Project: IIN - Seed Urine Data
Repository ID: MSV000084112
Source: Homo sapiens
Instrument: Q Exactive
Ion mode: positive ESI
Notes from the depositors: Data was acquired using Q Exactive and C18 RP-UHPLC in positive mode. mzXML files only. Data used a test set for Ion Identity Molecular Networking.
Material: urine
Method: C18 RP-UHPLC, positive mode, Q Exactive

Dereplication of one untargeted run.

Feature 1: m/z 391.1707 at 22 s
391.1711 24 precursor
374.1633 4
373.1606 38 C16H25N2O8+ loss of H2O
356.1534 12
355.1501 100 C16H23N2O7+ loss of 2 H2O
271.1284 23 C12H19N2O5+
232.1180 28 C10H18NO5+
229.1179 30 C10H17N2O4+
214.1074 47 C10H16NO4+
196.0967 12 C10H14NO3+
178.0862 6 C10H12NO2+
166.0975 9
166.0731 6
149.0234 12 C8H5O3+
142.0863 6 C7H12NO2+
132.0656 13 C5H10NO3+
114.0662 13
112.0757 41 C6H10NO+
112.0506 8
84.0809 5 C5H10N+
81.0337 8 C5H5O+
70.0654 26 C4H8N+
Which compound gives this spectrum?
Ion C16H27N2O9+, likely [M+H]+ of C16H26N2O9; structure open. Likely class: Carboxylic acids and derivatives.
Ranked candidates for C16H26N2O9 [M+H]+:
  0.15 O=C(CN1CCCC1C(=O)N1CC(O)CC1C(=O)O)C(O)C(O)C(O)CO (in silico)
  0.85 not listed

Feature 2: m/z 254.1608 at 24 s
254.1613 79 precursor
237.1353 5 C11H17N4O2+ loss of NH3
196.1163 7
195.1128 100 C10H15N2O2+ loss of CH5N3
194.1289 13 C10H16N3O+ loss of CH4N2O
167.1180 7 C9H15N2O+ loss of C2H5N3O
144.1019 6 C7H14NO2+
Which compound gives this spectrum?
Ion formula C11H20N5O2+; adduct and structure open. Likely class: Carboxylic acids and derivatives.

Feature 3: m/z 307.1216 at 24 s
307.1214 5 precursor
175.0226 6
165.0857 4
164.0819 100 C8H10N3O+
144.0478 41 C6H10NOS+
122.0712 46 C6H8N3+
What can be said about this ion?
Ion C14H19N4O2S+, likely [M]+ of C14H19N4O2S; structure open. Likely class: Diazines.
Ranked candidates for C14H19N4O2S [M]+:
  0.20 CC(=O)Nc1nc(C)ncc1C[n+]1csc(CCO)c1C (in silico)
  0.09 CC(=O)OCCc1sc[n+](Cc2cnc(C)nc2N)c1C
  0.03 CC(=O)Nc1ccc(C[n+]2csc(CCO)c2C)c(N)n1
  0.68 not listed

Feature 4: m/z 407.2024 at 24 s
407.2024 8 precursor
389.1920 22 C17H29N2O8+ loss of H2O
372.1848 9
371.1814 87 C17H27N2O7+ loss of 2 H2O
353.1705 8 C17H25N2O6+ loss of 3 H2O
324.1628 9
323.1598 100 C16H23N2O5+ loss of CH8O4
258.0973 5 C11H16NO6+
248.1492 4 C11H22NO5+
245.1493 17 C11H21N2O4+
231.1420 5
231.0838 5
230.1387 80 C11H20NO4+
227.1027 4 C10H15N2O4+
212.1281 17 C11H18NO3+
210.1123 6 C11H16NO3+
210.0764 5 C10H12NO4+
194.1175 9 C11H16NO2+
186.0760 7 C8H12NO4+
164.1070 29 C10H14NO+
132.0655 40 C5H10NO3+
128.1070 10 C7H14NO+
126.0549 4 C6H8NO2+
86.0965 16 C5H12N+
81.0336 5 C5H5O+
Which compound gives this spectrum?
Ion C17H31N2O9+, likely [M+H]+ of C17H30N2O9; structure open. Likely class: Carboxylic acids and derivatives.

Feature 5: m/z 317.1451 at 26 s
317.1448 46 precursor
301.1217 8
300.1183 100 C12H18N3O6+ loss of NH3
282.1079 34 C12H16N3O5+ loss of H2O + NH3
274.1394 67 C11H20N3O5+ loss of HNCO
264.0974 14 C12H14N3O4+ loss of 2 H2O + NH3
256.1290 29 C11H18N3O4+ loss of CH3NO2
246.0871 12 C12H12N3O3+ loss of H9NO3
241.1544 10
238.1186 53 C11H16N3O3+ loss of CH5NO3
220.1081 25 C11H14N3O2+ loss of CH7NO4
204.0773 7 C10H10N3O2+
202.0973 15 C11H12N3O+
196.1087 9 C9H14N3O2+
190.0975 73 C10H12N3O+
178.0977 9 C9H12N3O+
174.1238 62 C7H16N3O2+
156.0768 24 C6H10N3O2+
144.1019 31 C7H14NO2+
141.0660 7 C6H9N2O2+
141.0528 10
124.0868 8 C6H10N3+
114.0662 9 C4H8N3O+
110.0713 14 C5H8N3+
100.1120 7 C6H14N+
95.0603 24 C5H7N2+
85.0285 13 C4H5O2+
81.0336 10 C5H5O+
Identity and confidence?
Ion C12H21N4O6+, likely [M+H]+ of C12H20N4O6; structure open.

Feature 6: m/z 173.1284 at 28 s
173.1284 10 precursor
131.1179 51 C6H15N2O+ loss of C2H2O
116.0706 9 C5H10NO2+ loss of C3H7N
114.0914 100 C6H12NO+ (*CCCCNC(C)=O)
113.1073 5 C6H13N2+ loss of C2H4O2
87.0441 4 C4H7O2+ loss of C4H10N2
86.0965 7 C5H12N+ loss of C3H5NO2
72.0810 17 C4H10N+
72.0447 5 C3H6NO+
Identity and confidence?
[M+H]+ of N-(4-acetamidobutyl)acetamide (C8H16N2O2); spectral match. CC(=O)NCCCCNC(C)=O. Compound class: Organic acids and derivatives / Carboxylic acids and derivatives.

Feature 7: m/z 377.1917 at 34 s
377.1965 25
359.1808 34 C16H27N2O7+ loss of H2O
342.1744 10
341.1708 100 C16H25N2O6+ loss of 2 H2O
323.1598 21 C16H23N2O5+ loss of 3 H2O
294.1529 9
293.1489 99 C15H21N2O4+ loss of CH8O4
242.1015 9 C11H16NO5+
239.0914 15
216.1231 83 C10H18NO4+
215.1394 24 C10H19N2O3+
201.1237 36 C9H17N2O3+
200.1278 33 C10H18NO3+
200.0225 9
198.1123 16 C10H16NO3+
183.0649 16 C9H11O4+
180.1018 10 C10H14NO2+
165.0910 15 C10H13O2+
165.0548 22 C9H9O3+
150.0914 29 C9H12NO+
137.0598 20 C8H9O2+
116.0706 38 C5H10NO2+
114.0913 10 C6H12NO+
114.0662 15
86.0965 32 C5H12N+
85.0284 21 C4H5O2+
72.0811 14 C4H10N+
61.0401 9
Identity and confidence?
Ion C16H29N2O8+, likely [M+H]+ of C16H28N2O8; structure open. Likely class: Carboxylic acids and derivatives.

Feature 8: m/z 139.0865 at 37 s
139.0865 58 precursor
122.0795 5
121.0760 100 C7H9N2+ loss of H2O
111.0553 5 C5H7N2O+ loss of C2H4
109.0760 22 C6H9N2+ loss of CH2O
What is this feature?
Ion C7H11N2O+, likely [M+H]+ of C7H10N2O; structure open.
Ranked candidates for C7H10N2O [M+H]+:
  0.30 2-(3-methylpyrazin-2-yl)ethanol, Cc1nccnc1CCO
  0.21 2-(6-methylpyrazin-2-yl)ethanol, Cc1cncc(CCO)n1
  0.05 2-(5-methylpyrazin-2-yl)ethanol, Cc1cnc(CCO)cn1
  0.03 3-(2-methyl-1H-imidazol-5-yl)prop-2-en-1-ol, Cc1ncc(C=CCO)[nH]1
  0.41 not listed

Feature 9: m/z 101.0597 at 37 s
101.0597 37 precursor
83.0492 18 C5H7O+ loss of H2O
61.0400 29
59.0496 31 C3H7O+ loss of C2H2O
56.0500 6
55.0547 100 C4H7+ loss of CH2O2
Annotation?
Ion formula C5H9O2+; adduct and structure open. May be an in-source fragment.

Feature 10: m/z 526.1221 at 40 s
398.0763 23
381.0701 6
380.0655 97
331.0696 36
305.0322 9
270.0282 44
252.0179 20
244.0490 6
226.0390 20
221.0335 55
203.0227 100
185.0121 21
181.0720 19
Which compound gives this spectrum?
Unassigned.

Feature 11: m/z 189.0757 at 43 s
171.0653 4 C8H11O4+ loss of H2O
153.0546 5 C8H9O3+ loss of 2 H2O
135.0440 11 C8H7O2+ loss of 3 H2O
129.0546 100 C6H9O3+ loss of C2H4O2
125.0598 5 C7H9O2+ loss of CH2O2 + H2O
114.0550 9
111.0440 33 C6H7O2+ loss of C2H6O3
107.0491 6 C7H7O+ loss of CH6O4
97.0648 8 C6H9O+ loss of C2H4O4
83.0492 6 C5H7O+
76.0395 15
76.0218 5
69.0702 11 C5H9+
69.0338 7 C4H5O+
Best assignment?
Ion formula C8H13O5+; adduct and structure open.

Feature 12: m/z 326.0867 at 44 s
213.0483 6
194.1036 6
166.0862 11 C9H12NO2+
151.0390 27 C8H7O3+
150.0550 8 C8H8NO2+
147.0475 5
141.0181 4 C6H5O4+
133.0859 6
133.0479 4
132.0444 100 C8H6NO+
115.0754 24 C6H11O2+
85.0285 7 C4H5O2+
69.0702 7 C5H9+
Identity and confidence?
Ion formula C14H16NO8+; adduct and structure open.

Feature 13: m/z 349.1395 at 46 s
349.1395 29 precursor
333.1151 9
332.1117 63 C17H18NO6+ loss of NH3
331.1274 17
276.1219 27
271.1069 14 C15H15N2O3+ loss of C2H6O3
258.1123 32 C15H16NO3+ loss of C2H5NO3
240.1019 9 C15H14NO2+
230.0807 17 C13H12NO3+
229.0970 97 C13H13N2O2+
218.0661 20 C8H12NO6+
210.0911 9 C14H12NO+
202.0862 30 C12H12NO2+
193.0015 9
188.0706 100 C11H10NO2+
183.0916 24 C12H11N2+
173.0408 9
172.0370 58 C7H8O5+•
170.0600 16 C11H8NO+
168.0809 26 C12H10N+
156.0809 60 C11H10N+
146.0600 63 C9H8NO+
144.0807 55 C10H10N+
132.0810 20 C9H10N+
131.0339 11 C5H7O4+
130.0651 44 C9H8N+
114.0661 14
85.0285 30 C4H5O2+
Which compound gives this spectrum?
Ion C17H21N2O6+, likely [M+H]+ of C17H20N2O6; structure open.

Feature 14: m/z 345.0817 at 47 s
169.0496 88 C8H9O4+
164.0703 4
151.0390 100 C8H7O3+
141.0177 5 C6H5O4+
133.0478 7
132.0444 7
125.0597 39 C7H9O2+
114.0661 20
111.0441 25 C6H7O2+
93.0334 5 C6H5O+
85.0285 23 C4H5O2+
65.0390 4 C5H5+
Which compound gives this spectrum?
Ion C14H17O10+, likely [M+H]+ of C14H16O10; structure open.
Ranked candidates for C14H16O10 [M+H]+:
  0.08 Vanillic acid glucuronide, COc1cc(C(=O)OC2OC(C(=O)O)C(O)C(O)C2O)ccc1O
  0.03 Vanillic acid 4-O-glucuronide, COc1cc(C(=O)O)ccc1OC1OC(C(=O)O)C(O)C(O)C1O
  0.89 not listed

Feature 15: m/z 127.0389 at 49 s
127.0390 100 precursor
109.0284 16 C6H5O2+ loss of H2O
108.0444 3
99.0441 68 C5H7O2+ loss of CO
85.0649 4
84.9598 4
84.0809 3
84.0446 3
81.0700 11
81.0336 40 C5H5O+ loss of CH2O2
71.0494 16 C4H7O+ loss of C2O2
69.0338 3 C4H5O+ loss of C2H2O2
53.0391 4 C4H5+ loss of C2H2O3
Best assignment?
Ion formula C6H7O3+; adduct and structure open.

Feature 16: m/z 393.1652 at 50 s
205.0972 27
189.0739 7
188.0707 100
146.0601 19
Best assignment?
Unknown.

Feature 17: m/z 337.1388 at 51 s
319.1284 23 C16H19N2O5+ loss of H2O
302.1015 43 C16H16NO5+ loss of H2O + NH3
301.1178 27 C16H17N2O4+ loss of 2 H2O
274.1186 11
271.1071 13 C15H15N2O3+ loss of CH6O3
246.1127 12 C14H16NO3+ loss of C2H5NO3
235.1078 44 C12H15N2O3+
229.0973 93 C13H13N2O2+
228.1041 11
202.0862 16 C12H12NO2+
188.0707 100 C11H10NO2+
188.0551 22 C7H10NO5+
183.0916 15 C12H11N2+
168.0808 16 C12H10N+
166.0863 25 C9H12NO2+
162.0551 86 C9H8NO2+
156.0811 29 C11H10N+
146.0600 49 C9H8NO+
144.0808 20 C10H10N+
142.0498 16 C6H8NO3+
132.0809 27 C9H10N+
130.0652 27 C9H8N+
127.0754 72 C7H11O2+
127.0503 9 C5H7N2O2+
120.0809 78 C8H10N+
114.0660 12
109.0650 15 C7H9O+
85.0649 15 C5H9O+
Annotation?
Ion C16H21N2O6+, likely [M+H]+ of C16H20N2O6; structure open.

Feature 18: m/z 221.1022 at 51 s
203.0918 40 C9H15O5+ loss of H2O
181.0722 6
175.0866 46
160.0758 4
158.0601 16
157.0751 5
151.0393 5 C8H7O3+ loss of CH10O3
149.9963 5
147.0651 35 C6H11O4+ loss of C3H6O2
146.0602 7
137.0456 11
132.9696 8
132.0443 4
130.0658 8
129.0546 76 C6H9O3+ loss of C3H8O3
123.0800 4 C8H11O+ loss of CH6O5
114.0911 4
111.0440 84 C6H7O2+
107.0855 5 C8H11+
101.0597 100 C5H9O2+
85.0648 5 C5H9O+
83.0492 29 C5H7O+
76.0395 9
59.0496 4 C3H7O+
57.0339 8 C3H5O+
55.0547 23 C4H7+
Annotation?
Ion C9H17O6+, likely [M+H]+ of C9H16O6; structure open.

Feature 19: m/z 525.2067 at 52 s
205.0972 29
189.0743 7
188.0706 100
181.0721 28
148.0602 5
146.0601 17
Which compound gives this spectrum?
Not annotated.

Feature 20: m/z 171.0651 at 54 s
171.0641 7 precursor
154.0862 7
153.0547 23 C8H9O3+ loss of H2O
136.0473 6
135.0440 95 C8H7O2+ loss of 2 H2O
129.0546 48 C6H9O3+ loss of C2H2O
126.0913 9
125.0598 40 C7H9O2+ loss of CH2O2
124.0869 10
124.0395 4
112.0472 5
111.0441 34 C6H7O2+ loss of C2H4O2
108.0524 5
107.0491 100 C7H7O+ loss of CH2O2 + H2O
97.0648 15 C6H9O+ loss of C2H2O3
95.0492 18 C6H7O+ loss of C2H4O3
95.0128 9 C5H3O2+ loss of C3H8O2
89.0710 7
86.0964 6
85.0285 5 C4H5O2+ loss of C4H6O2
83.0492 25 C5H7O+ loss of C3H4O3
81.0700 13 C6H9+ loss of C2H2O4
81.0336 17 C5H5O+ loss of C3H6O3
79.0544 76 C6H7+ loss of C2H4O4
72.0810 4
72.0446 5
69.0338 16 C4H5O+
55.0547 7 C4H7+
Best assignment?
Ion formula C8H11O4+; adduct and structure open.

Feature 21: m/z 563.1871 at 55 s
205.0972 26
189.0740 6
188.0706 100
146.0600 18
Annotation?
Unknown.

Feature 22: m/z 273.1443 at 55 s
263.0443 13
255.1336 18 C12H19N2O4+ loss of H2O
245.0333 61
205.0635 19
188.0370 14
160.0968 19 C7H14NO3+
159.0327 26
147.0766 17 C5H11N2O3+
144.1020 33 C7H14NO2+
141.0226 15
141.0003 35
130.0501 60 C5H8NO3+
129.0658 22 C5H9N2O2+
127.0754 36 C7H11O2+
126.0912 24 C7H12NO+
114.0914 67 C6H12NO+
110.0712 13
109.0650 19 C7H9O+
107.0855 13 C8H11+
101.0710 16 C4H9N2O+
85.0650 37 C5H9O+
85.0285 100 C4H5O2+
84.0808 32 C5H10N+
84.0445 38 C4H6NO+
81.0699 21 C6H9+
71.0493 22 C4H7O+
61.0400 15
60.0812 20 C3H10N+
What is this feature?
Ion C12H21N2O5+, likely [M+H]+ of C12H20N2O5; structure open. Likely class: Carboxylic acids and derivatives.
Ranked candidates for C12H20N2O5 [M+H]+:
  0.08 CC(=O)CCCCC(=O)NC(CCC(N)=O)C(=O)O (in silico)
  0.03 CCCC(=O)CCC(=O)NC(CCC(N)=O)C(=O)O (in silico)
  0.03 NC(=O)CCC(NC(=O)C=CCCCCO)C(=O)O (in silico)
  0.86 not listed
